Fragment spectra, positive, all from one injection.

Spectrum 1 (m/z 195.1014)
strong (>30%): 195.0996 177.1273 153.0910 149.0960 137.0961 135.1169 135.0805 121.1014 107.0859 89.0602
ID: No confident match or formula. RT = 815 s

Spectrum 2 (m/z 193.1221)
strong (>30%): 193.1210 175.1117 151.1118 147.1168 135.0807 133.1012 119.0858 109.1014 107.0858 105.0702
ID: Unassigned. RT = 815 s

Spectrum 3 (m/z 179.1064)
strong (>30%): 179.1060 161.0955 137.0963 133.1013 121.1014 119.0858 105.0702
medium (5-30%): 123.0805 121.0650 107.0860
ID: The ion is C11H15O2+. May be an in-source fragment. RT = 815 s.
Annotated peaks: 105.0702: C8H9+ (C3H6O2 lost); 107.0860: C8H11+ (C3H4O2 lost); 119.0858: C9H11+ (C2H4O2 lost); 121.0650: C8H9O+ (C3H6O lost); 161.0955: C11H13O+ (H2O lost); 179.1060: precursor

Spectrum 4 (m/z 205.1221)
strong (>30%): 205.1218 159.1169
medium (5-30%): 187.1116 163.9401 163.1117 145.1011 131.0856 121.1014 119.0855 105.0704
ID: The ion is C13H17O2+. RT = 816 s.
Annotated peaks: 105.0704: C8H9+ (C5H8O2 lost); 119.0855: C9H11+ (C4H6O2 lost); 131.0856: C10H11+ (C3H6O2 lost); 145.1011: C11H13+ (C2H4O2 lost); 159.1169: C12H15+ (CH2O2 lost); 163.1117: C11H15O+ (C2H2O lost); 187.1116: C13H15O+ (H2O lost); 205.1218: precursor

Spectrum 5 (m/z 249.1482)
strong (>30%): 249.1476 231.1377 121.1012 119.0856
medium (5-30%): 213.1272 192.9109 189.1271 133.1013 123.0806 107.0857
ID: The ion is C15H21O3+. RT = 816 s.
Annotated peaks: 107.0857: C8H11+ (C7H10O3 lost); 119.0856: C9H11+ (C6H10O3 lost); 189.1271: C13H17O+ (C2H4O2 lost); 213.1272: C15H17O+ (2 H2O lost); 231.1377: C15H19O2+ (H2O lost); 249.1476: precursor

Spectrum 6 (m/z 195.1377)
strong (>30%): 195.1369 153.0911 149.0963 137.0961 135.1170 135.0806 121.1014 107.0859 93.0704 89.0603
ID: C12H19O2+; most likely C12H18O2 as [M+H]+. No structure assigned. RT = 817 s.
Annotated peaks: 93.0704: C7H9+ (C5H10O2 lost); 107.0859: C8H11+ (C4H8O2 lost); 153.0911: C9H13O2+ (C3H6 lost); 195.1369: precursor

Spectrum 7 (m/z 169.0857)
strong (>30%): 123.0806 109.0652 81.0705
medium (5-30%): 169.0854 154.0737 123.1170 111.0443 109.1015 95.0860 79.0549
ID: C9H13O3+; most likely C9H12O3 as [M+H]+. No structure assigned. RT = 818 s.
Possible structures for C9H12O3 [M+H]+ (probability): 3-methyl-2-(3-oxobutyl)-2H-furan-5-one, CC(=O)CCC1OC(=O)C=C1C: 0.11; 3,5-dimethyl-5-(2-oxopropyl)furan-2-one, CC(=O)CC1(C)C=C(C)C(=O)O1: 0.10; CC(=O)CCC1=C(C)COC1=O (in silico): 0.05; none of these: 0.74
Annotated peaks: 79.0549: C6H7+ (C3H6O3 lost); 81.0705: C6H9+ (C3H4O3 lost); 95.0860: C7H11+ (C2H2O3 lost); 109.0652: C7H9O+ (C2H4O2 lost); 111.0443: C6H7O2+ (C3H6O lost); 169.0854: precursor

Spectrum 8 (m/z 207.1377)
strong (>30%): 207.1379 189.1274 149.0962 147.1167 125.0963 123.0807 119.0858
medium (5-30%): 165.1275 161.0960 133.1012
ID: The ion is C13H19O2+. RT = 818 s.
Annotated peaks: 119.0858: C9H11+ (C4H8O2 lost); 125.0963: C8H13O+ (C5H6O lost); 161.0960: C11H13O+ (C2H6O lost); 165.1275: C11H17O+ (C2H2O lost); 189.1274: C13H17O+ (H2O lost); 207.1379: precursor

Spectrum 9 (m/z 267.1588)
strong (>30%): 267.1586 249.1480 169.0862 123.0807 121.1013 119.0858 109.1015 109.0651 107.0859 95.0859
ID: The ion is C15H23O4+. RT = 818 s.
Annotated peaks: 95.0859: C7H11+ (C8H12O4 lost); 107.0859: C8H11+ (C7H12O4 lost); 109.0651: C7H9O+ (C8H14O3 lost); 109.1015: C8H13+ (C7H10O4 lost); 119.0858: C9H11+ (C6H12O4 lost); 169.0862: C9H13O3+ (C6H10O lost); 249.1480: C15H21O3+ (H2O lost); 267.1586: precursor

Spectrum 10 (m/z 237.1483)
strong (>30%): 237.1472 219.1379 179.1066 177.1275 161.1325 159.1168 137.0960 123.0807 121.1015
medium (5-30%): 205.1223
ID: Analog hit: Walleminone | C=C1CC(O)C(O)C(C)C(=O)CC2C1CC2(C)C | [M+H-H2O]+ | delta +1.9793 | +O -CH2. Ion formula C14H21O3+. Treat the relationship as a lead only. RT = 819 s.
Annotated peaks: 159.1168: C12H15+ (C2H6O3 lost); 161.1325: C12H17+ (C2H4O3 lost); 177.1275: C12H17O+ (C2H4O2 lost); 179.1066: C11H15O2+ (C3H6O lost); 219.1379: C14H19O2+ (H2O lost); 237.1472: precursor

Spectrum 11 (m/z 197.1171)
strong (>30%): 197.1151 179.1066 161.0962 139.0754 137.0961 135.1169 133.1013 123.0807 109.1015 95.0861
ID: Tentative: Loliolide (C11H16O3, [M+H]+), C1(O)CC(C)(C)C2=CC(=O)OC2(C)C1, or a close isomer. RT = 820 s.
Annotated peaks: 95.0861: C7H11+ (C4H6O3 lost); 109.1015: C8H13+ (C3H4O3 lost); 161.0962: C11H13O+ (2 H2O lost); 179.1066: C11H15O2+ (H2O lost)

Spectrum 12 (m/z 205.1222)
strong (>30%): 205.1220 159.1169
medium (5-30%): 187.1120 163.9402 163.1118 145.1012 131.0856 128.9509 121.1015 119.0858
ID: The ion is C13H17O2+. RT = 822 s.
Annotated peaks: 119.0858: C9H11+ (C4H6O2 lost); 131.0856: C10H11+ (C3H6O2 lost); 145.1012: C11H13+ (C2H4O2 lost); 159.1169: C12H15+ (CH2O2 lost); 163.1118: C11H15O+ (C2H2O lost); 187.1120: C13H15O+ (H2O lost); 205.1220: precursor

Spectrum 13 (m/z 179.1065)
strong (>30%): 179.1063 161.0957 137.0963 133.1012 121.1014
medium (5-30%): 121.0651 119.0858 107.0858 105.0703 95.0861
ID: The ion is C11H15O2+. Class: Organooxygen compounds. May be an in-source fragment. RT = 822 s.
Annotated peaks: 95.0861: C7H11+ (C4H4O2 lost); 105.0703: C8H9+ (C3H6O2 lost); 107.0858: C8H11+ (C3H4O2 lost); 119.0858: C9H11+ (C2H4O2 lost); 121.0651: C8H9O+ (C3H6O lost); 161.0957: C11H13O+ (H2O lost); 179.1063: precursor

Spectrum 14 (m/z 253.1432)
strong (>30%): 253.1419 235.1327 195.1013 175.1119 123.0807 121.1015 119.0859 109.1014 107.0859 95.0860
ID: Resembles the [M+H-H2O]+ spectrum of artemisinin (CC1CCC2C(C)C(=O)OC3OC4(C)CCC1C32OO4, m/z 265.1434); the precursor differs by -C. Ion formula C14H21O4+. The formula is firmer than the structure. RT = 823 s.
Annotated peaks: 95.0860: C7H11+ (C7H10O4 lost); 107.0859: C8H11+ (C6H10O4 lost); 109.1014: C8H13+ (C6H8O4 lost); 119.0859: C9H11+ (C5H10O4 lost); 175.1119: C12H15O+ (C2H6O3 lost); 195.1013: C11H15O3+ (C3H6O lost); 235.1327: C14H19O3+ (H2O lost); 253.1419: precursor

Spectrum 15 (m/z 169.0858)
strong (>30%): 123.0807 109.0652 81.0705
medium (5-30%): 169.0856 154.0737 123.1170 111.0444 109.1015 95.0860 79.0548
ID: The ion is C9H13O3+. RT = 824 s.
Annotated peaks: 79.0548: C6H7+ (C3H6O3 lost); 81.0705: C6H9+ (C3H4O3 lost); 95.0860: C7H11+ (C2H2O3 lost); 109.0652: C7H9O+ (C2H4O2 lost); 111.0444: C6H7O2+ (C3H6O lost); 169.0856: precursor

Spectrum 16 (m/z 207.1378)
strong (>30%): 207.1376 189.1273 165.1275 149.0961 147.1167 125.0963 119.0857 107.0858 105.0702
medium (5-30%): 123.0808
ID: The ion is C13H19O2+. RT = 824 s.
Annotated peaks: 105.0702: C8H9+ (C5H10O2 lost); 107.0858: C8H11+ (C5H8O2 lost); 119.0857: C9H11+ (C4H8O2 lost); 125.0963: C8H13O+ (C5H6O lost); 165.1275: C11H17O+ (C2H2O lost); 189.1273: C13H17O+ (H2O lost); 207.1376: precursor

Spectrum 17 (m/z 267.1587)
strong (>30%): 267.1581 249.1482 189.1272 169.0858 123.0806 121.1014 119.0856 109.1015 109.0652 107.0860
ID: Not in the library, but it fragments like Isopetasol (CC(C)=C1CC2(C)C(=CC1=O)CCC(O)C2C) offset by +31.9898 = +O2. Formula C15H22O4, [M+H]+. The link is tentative. RT = 824 s.
Annotated peaks: 107.0860: C8H11+ (C7H12O4 lost); 109.0652: C7H9O+ (C8H14O3 lost); 109.1015: C8H13+ (C7H10O4 lost); 119.0856: C9H11+ (C6H12O4 lost); 169.0858: C9H13O3+ (C6H10O lost); 189.1272: C13H17O+ (C2H6O3 lost); 249.1482: C15H21O3+ (H2O lost); 267.1581: precursor

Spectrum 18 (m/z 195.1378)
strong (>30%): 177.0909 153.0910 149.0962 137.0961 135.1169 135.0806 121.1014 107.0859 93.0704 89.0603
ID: The ion is C12H19O2+. RT = 825 s.
Annotated peaks: 93.0704: C7H9+ (C5H10O2 lost); 107.0859: C8H11+ (C4H8O2 lost); 153.0910: C9H13O2+ (C3H6 lost)

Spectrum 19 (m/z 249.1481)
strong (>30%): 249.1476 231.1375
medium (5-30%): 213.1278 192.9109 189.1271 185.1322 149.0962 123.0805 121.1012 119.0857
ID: The ion is C15H21O3+. RT = 825 s.
Annotated peaks: 119.0857: C9H11+ (C6H10O3 lost); 185.1322: C14H17+ (CH2O2 + H2O lost); 189.1271: C13H17O+ (C2H4O2 lost); 213.1278: C15H17O+ (2 H2O lost); 231.1375: C15H19O2+ (H2O lost); 249.1476: precursor

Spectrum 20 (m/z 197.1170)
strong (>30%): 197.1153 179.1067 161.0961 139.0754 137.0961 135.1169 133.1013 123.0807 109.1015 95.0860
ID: Tentative: Loliolide (C11H16O3, [M+H]+), CC1(C)CC(O)CC2(C)OC(=O)C=C12, or a close isomer. RT = 826 s.
Annotated peaks: 95.0860: C7H11+ (C4H6O3 lost); 109.1015: C8H13+ (C3H4O3 lost); 161.0961: C11H13O+ (2 H2O lost); 179.1067: C11H15O2+ (H2O lost); 197.1153: precursor

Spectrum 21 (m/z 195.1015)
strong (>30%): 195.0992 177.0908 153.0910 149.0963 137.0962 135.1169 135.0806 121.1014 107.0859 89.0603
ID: No confident match or formula. RT = 827 s

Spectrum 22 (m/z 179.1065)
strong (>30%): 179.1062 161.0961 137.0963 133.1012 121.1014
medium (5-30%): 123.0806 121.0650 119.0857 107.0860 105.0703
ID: The ion is C11H15O2+. RT = 828 s.
Annotated peaks: 105.0703: C8H9+ (C3H6O2 lost); 107.0860: C8H11+ (C3H4O2 lost); 119.0857: C9H11+ (C2H4O2 lost); 121.0650: C8H9O+ (C3H6O lost); 161.0961: C11H13O+ (H2O lost); 179.1062: precursor

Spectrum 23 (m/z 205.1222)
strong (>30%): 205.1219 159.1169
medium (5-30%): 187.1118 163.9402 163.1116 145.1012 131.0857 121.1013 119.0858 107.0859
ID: The ion is C13H17O2+. RT = 828 s.
Annotated peaks: 107.0859: C8H11+ (C5H6O2 lost); 119.0858: C9H11+ (C4H6O2 lost); 131.0857: C10H11+ (C3H6O2 lost); 145.1012: C11H13+ (C2H4O2 lost); 159.1169: C12H15+ (CH2O2 lost); 163.1116: C11H15O+ (C2H2O lost); 187.1118: C13H15O+ (H2O lost); 205.1219: precursor

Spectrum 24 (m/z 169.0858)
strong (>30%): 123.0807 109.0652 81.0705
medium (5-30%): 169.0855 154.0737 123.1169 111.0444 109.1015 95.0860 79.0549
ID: The ion is C9H13O3+. RT = 829 s.
Annotated peaks: 79.0549: C6H7+ (C3H6O3 lost); 81.0705: C6H9+ (C3H4O3 lost); 95.0860: C7H11+ (C2H2O3 lost); 109.0652: C7H9O+ (C2H4O2 lost); 111.0444: C6H7O2+ (C3H6O lost); 169.0855: precursor

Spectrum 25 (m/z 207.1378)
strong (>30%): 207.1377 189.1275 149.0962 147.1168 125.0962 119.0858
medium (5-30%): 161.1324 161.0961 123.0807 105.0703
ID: The ion is C13H19O2+. RT = 830 s.
Annotated peaks: 105.0703: C8H9+ (C5H10O2 lost); 119.0858: C9H11+ (C4H8O2 lost); 125.0962: C8H13O+ (C5H6O lost); 161.0961: C11H13O+ (C2H6O lost); 161.1324: C12H17+ (CH2O2 lost); 189.1275: C13H17O+ (H2O lost); 207.1377: precursor

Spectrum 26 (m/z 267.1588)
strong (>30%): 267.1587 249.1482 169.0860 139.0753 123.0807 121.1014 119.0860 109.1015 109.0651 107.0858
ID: The ion is C15H23O4+. RT = 830 s.
Annotated peaks: 107.0858: C8H11+ (C7H12O4 lost); 109.0651: C7H9O+ (C8H14O3 lost); 109.1015: C8H13+ (C7H10O4 lost); 119.0860: C9H11+ (C6H12O4 lost); 139.0753: C8H11O2+ (C7H12O2 lost); 169.0860: C9H13O3+ (C6H10O lost); 249.1482: C15H21O3+ (H2O lost); 267.1587: precursor

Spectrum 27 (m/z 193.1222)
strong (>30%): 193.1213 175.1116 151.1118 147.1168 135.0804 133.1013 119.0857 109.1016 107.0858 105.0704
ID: The ion is C12H17O2+. RT = 831 s.
Annotated peaks: 105.0704: C8H9+ (C4H8O2 lost); 107.0858: C8H11+ (C4H6O2 lost); 109.1016: C8H13+ (C4H4O2 lost); 119.0857: C9H11+ (C3H6O2 lost); 151.1118: C10H15O+ (C2H2O lost); 175.1116: C12H15O+ (H2O lost); 193.1213: precursor

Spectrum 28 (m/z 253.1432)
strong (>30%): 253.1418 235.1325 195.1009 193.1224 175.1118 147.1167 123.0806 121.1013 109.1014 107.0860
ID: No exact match. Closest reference: artemisinin, CC1CCC2C(C)C(=O)OC3OC4(C)CCC1C32OO4 ([M+H-H2O]+ 265.1434), shifted by -12.0000 (-C). Ion formula C14H21O4+. Treat the relationship as a lead only. RT = 831 s.
Annotated peaks: 107.0860: C8H11+ (C6H10O4 lost); 109.1014: C8H13+ (C6H8O4 lost); 175.1118: C12H15O+ (C2H6O3 lost); 193.1224: C12H17O2+ (C2H4O2 lost); 235.1325: C14H19O3+ (H2O lost); 253.1418: precursor

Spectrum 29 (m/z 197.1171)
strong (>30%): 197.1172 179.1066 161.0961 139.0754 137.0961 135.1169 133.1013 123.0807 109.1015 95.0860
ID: C11H17O3+; most likely C11H16O3 as [M+H]+. No structure assigned. RT = 831 s.
Possible structures for C11H16O3 [M+H]+ (probability): Loliolide, CC1(C)CC(O)CC2(C)OC(=O)C=C12: 0.17; none of these: 0.83
Annotated peaks: 95.0860: C7H11+ (C4H6O3 lost); 109.1015: C8H13+ (C3H4O3 lost); 139.0754: C8H11O2+ (C3H6O lost); 161.0961: C11H13O+ (2 H2O lost); 179.1066: C11H15O2+ (H2O lost); 197.1172: precursor

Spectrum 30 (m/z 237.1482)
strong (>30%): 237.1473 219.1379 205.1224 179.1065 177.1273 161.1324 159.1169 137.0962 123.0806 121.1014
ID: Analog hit: Walleminone | C=C1CC(O)C(O)C(C)C(=O)CC2C1CC2(C)C | [M+H-H2O]+ | delta +1.9793 | +O -CH2. Ion formula C14H21O3+. The formula is firmer than the structure. RT = 832 s.
Annotated peaks: 159.1169: C12H15+ (C2H6O3 lost); 161.1324: C12H17+ (C2H4O3 lost); 177.1273: C12H17O+ (C2H4O2 lost); 179.1065: C11H15O2+ (C3H6O lost); 219.1379: C14H19O2+ (H2O lost); 237.1473: precursor

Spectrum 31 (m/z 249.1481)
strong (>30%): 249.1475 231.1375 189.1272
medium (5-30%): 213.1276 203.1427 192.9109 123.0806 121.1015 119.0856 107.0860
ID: The ion is C15H21O3+. RT = 833 s.
Annotated peaks: 107.0860: C8H11+ (C7H10O3 lost); 119.0856: C9H11+ (C6H10O3 lost); 189.1272: C13H17O+ (C2H4O2 lost); 203.1427: C14H19O+ (CH2O2 lost); 213.1276: C15H17O+ (2 H2O lost); 231.1375: C15H19O2+ (H2O lost); 249.1475: precursor

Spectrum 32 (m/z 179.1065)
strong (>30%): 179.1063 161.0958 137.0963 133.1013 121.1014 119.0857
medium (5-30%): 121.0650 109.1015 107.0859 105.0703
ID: The ion is C11H15O2+. RT = 834 s.
Annotated peaks: 105.0703: C8H9+ (C3H6O2 lost); 107.0859: C8H11+ (C3H4O2 lost); 109.1015: C8H13+ (C3H2O2 lost); 119.0857: C9H11+ (C2H4O2 lost); 121.0650: C8H9O+ (C3H6O lost); 161.0958: C11H13O+ (H2O lost); 179.1063: precursor

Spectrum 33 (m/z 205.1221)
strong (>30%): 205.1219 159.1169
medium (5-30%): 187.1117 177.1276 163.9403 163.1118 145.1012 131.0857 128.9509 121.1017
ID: The ion is C13H17O2+. RT = 834 s.
Annotated peaks: 131.0857: C10H11+ (C3H6O2 lost); 145.1012: C11H13+ (C2H4O2 lost); 159.1169: C12H15+ (CH2O2 lost); 163.1118: C11H15O+ (C2H2O lost); 177.1276: C12H17O+ (CO lost); 187.1117: C13H15O+ (H2O lost); 205.1219: precursor

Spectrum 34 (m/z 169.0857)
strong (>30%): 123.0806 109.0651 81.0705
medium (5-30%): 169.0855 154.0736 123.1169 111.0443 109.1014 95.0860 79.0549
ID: The ion is C9H13O3+. RT = 835 s.
Annotated peaks: 79.0549: C6H7+ (C3H6O3 lost); 81.0705: C6H9+ (C3H4O3 lost); 95.0860: C7H11+ (C2H2O3 lost); 109.0651: C7H9O+ (C2H4O2 lost); 111.0443: C6H7O2+ (C3H6O lost); 169.0855: precursor

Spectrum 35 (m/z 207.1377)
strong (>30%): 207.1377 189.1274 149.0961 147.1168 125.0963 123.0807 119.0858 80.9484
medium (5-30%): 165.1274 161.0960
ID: The ion is C13H19O2+. RT = 836 s.
Annotated peaks: 119.0858: C9H11+ (C4H8O2 lost); 125.0963: C8H13O+ (C5H6O lost); 161.0960: C11H13O+ (C2H6O lost); 165.1274: C11H17O+ (C2H2O lost); 189.1274: C13H17O+ (H2O lost); 207.1377: precursor

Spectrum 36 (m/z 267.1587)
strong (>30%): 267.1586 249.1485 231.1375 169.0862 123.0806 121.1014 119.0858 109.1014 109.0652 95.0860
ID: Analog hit: Isopetasol | CC(C)=C1CC2(C)C(=CC1=O)CCC(O)C2C | [M+H]+ | delta +31.9898 | +O2. Ion C15H23O4+, neutral C15H22O4. The link is tentative. RT = 836 s.
Annotated peaks: 95.0860: C7H11+ (C8H12O4 lost); 109.0652: C7H9O+ (C8H14O3 lost); 109.1014: C8H13+ (C7H10O4 lost); 119.0858: C9H11+ (C6H12O4 lost); 169.0862: C9H13O3+ (C6H10O lost); 231.1375: C15H19O2+ (2 H2O lost); 249.1485: C15H21O3+ (H2O lost); 267.1586: precursor

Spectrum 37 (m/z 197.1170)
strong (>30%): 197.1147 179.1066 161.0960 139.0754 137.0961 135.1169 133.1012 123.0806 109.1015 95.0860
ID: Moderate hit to Loliolide, CC1(C)CC(O)CC2(C)OC(=O)C=C12; C11H16O3 as [M+H]+. The formula is firmer than the structure. RT = 837 s.
Annotated peaks: 95.0860: C7H11+ (C4H6O3 lost); 109.1015: C8H13+ (C3H4O3 lost); 161.0960: C11H13O+ (2 H2O lost); 179.1066: C11H15O2+ (H2O lost)

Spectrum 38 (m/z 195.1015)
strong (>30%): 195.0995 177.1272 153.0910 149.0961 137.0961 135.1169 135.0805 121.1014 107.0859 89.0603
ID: No annotation. RT = 837 s

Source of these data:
Source given for the study: environmental samples
Acquired on: Q Exactive
Material: seawater dissolved organic matter
Extract: PPL solid-phase extraction
Title: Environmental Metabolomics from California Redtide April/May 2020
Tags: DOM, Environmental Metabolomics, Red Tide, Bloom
